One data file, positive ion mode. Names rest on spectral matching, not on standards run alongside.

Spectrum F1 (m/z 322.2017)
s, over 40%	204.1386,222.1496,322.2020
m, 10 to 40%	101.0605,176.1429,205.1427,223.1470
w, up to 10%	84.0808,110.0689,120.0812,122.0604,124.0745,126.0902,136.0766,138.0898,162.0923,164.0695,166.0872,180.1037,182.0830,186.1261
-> Tentative composition C18H28NO4+. Estimated probability 0.66. tR 3.2 min.
Candidates for C18H27NO4 [M+H]+, with the chance of each: CCCCCCC1=CC(=NOC(=O)CCCOC)C(C)=CC1=O, p=12% | not listed, p=88%
Annotated peaks: 322.2020 C18H28NO4+ (precursor) | 223.1470 C17H19+ loss of CH9NO4 | 222.1496 C13H20NO2+ | 204.1386 C13H18NO+ | 182.0830 C9H12NO3+ | 176.1429 C12H18N+ | 166.0872 C9H12NO2+ | 136.0766 C8H10NO+ | 122.0604 C7H8NO+ | 120.0812 C8H10N+ | 101.0605 C5H9O2+ | 84.0808 C5H10N+

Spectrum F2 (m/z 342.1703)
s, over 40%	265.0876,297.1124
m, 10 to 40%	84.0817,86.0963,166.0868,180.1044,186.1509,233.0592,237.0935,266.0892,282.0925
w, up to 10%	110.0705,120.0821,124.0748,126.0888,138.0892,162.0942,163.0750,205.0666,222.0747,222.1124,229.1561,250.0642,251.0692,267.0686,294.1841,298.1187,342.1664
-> Composition C20H24NO4+; not identified further. Class: Aporphines. Estimated probability 1.00. tR 3.1 min.
Annotated peaks: 297.1124 C18H17O4+ loss of C2H7N | 265.0876 C17H13O3+ loss of C3H11NO | 222.1124 C12H16NO3+ | 166.0868 C9H12NO2+ | 163.0750 C10H11O2+ | 124.0748 C7H10NO+ | 120.0821 C8H10N+ | 86.0963 C5H12N+ | 84.0817 C5H10N+

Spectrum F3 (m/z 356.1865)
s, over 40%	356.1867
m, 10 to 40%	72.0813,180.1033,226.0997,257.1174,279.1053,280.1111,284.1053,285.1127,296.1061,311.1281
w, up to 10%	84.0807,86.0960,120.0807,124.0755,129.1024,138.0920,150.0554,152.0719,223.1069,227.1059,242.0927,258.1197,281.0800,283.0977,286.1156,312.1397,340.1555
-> Composition C21H26NO4+; not identified further. Estimated probability 0.96. tR 3.0 min.
Annotated peaks: 356.1867 C21H26NO4+ (precursor) | 340.1555 C20H22NO4+ loss of CH4 | 311.1281 C19H19O4+ loss of C2H7N | 285.1127 C17H17O4+ loss of C4H9N | 283.0977 C17H15O4+ loss of C4H11N | 257.1174 C16H17O3+ loss of C5H9NO | 152.0719 C8H10NO2+ | 150.0554 C8H8NO2+ | 138.0920 C8H12NO+ | 124.0755 C7H10NO+ | 120.0807 C8H10N+ | 86.0960 C5H12N+ | 84.0807 C5H10N+ | 72.0813 C4H10N+

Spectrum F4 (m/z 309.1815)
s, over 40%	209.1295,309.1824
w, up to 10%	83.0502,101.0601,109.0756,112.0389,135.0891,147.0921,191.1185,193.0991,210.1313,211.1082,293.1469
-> Tentative composition C16H25N2O4+. Estimated probability 0.64. tR 2.7 min.
Annotated peaks: 309.1824 C16H25N2O4+ (precursor) | 211.1082 C10H15N2O3+ loss of C6H10O | 209.1295 C11H17N2O2+ | 193.0991 C10H13N2O2+ | 191.1185 C11H15N2O+ | 147.0921 C9H11N2+ | 109.0756 C6H9N2+ | 101.0601 C5H9O2+ | 83.0502 C5H7O+

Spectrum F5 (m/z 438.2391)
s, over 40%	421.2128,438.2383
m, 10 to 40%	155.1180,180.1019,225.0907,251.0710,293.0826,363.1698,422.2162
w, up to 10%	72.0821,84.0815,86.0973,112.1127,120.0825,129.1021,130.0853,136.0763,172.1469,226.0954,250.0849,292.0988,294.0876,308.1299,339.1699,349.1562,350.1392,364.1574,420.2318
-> Formula C25H31N3O4, ion [M+H]+. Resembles Lunarine (C1CC(=O)CC2Oc3ccc4cc3C12C=CC(O)=NCCCCNCCCN=C(O)C=C4) but not peak for peak; possibly an isomer. tR 3.1 min.
Annotated peaks: 438.2383 C25H32N3O4+ (precursor) | 421.2128 C25H29N2O4+ loss of NH3 | 420.2318 C25H30N3O3+ loss of H2O | 364.1574 C22H22NO4+ loss of C3H10N2 | 363.1698 C22H23N2O3+ loss of C3H9NO | 350.1392 C21H20NO4+ loss of C4H12N2 | 349.1562 C21H21N2O3+ loss of C4H11NO | 339.1699 C20H23N2O3+ loss of C5H9NO | 293.0826 C18H13O4+ | 292.0988 C18H14NO3+ | 251.0710 C16H11O3+ | 225.0907 C15H13O2+ | 155.1180 C8H15N2O+ | 112.1127 C7H14N+ | 84.0815 C5H10N+ | 72.0821 C4H10N+

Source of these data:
Organism or sample type: Homo sapiens
Acquired on: maXis
Preparation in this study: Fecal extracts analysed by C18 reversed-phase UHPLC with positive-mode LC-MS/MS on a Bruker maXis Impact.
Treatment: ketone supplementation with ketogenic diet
Material: feces
Time: post supplementation
Method: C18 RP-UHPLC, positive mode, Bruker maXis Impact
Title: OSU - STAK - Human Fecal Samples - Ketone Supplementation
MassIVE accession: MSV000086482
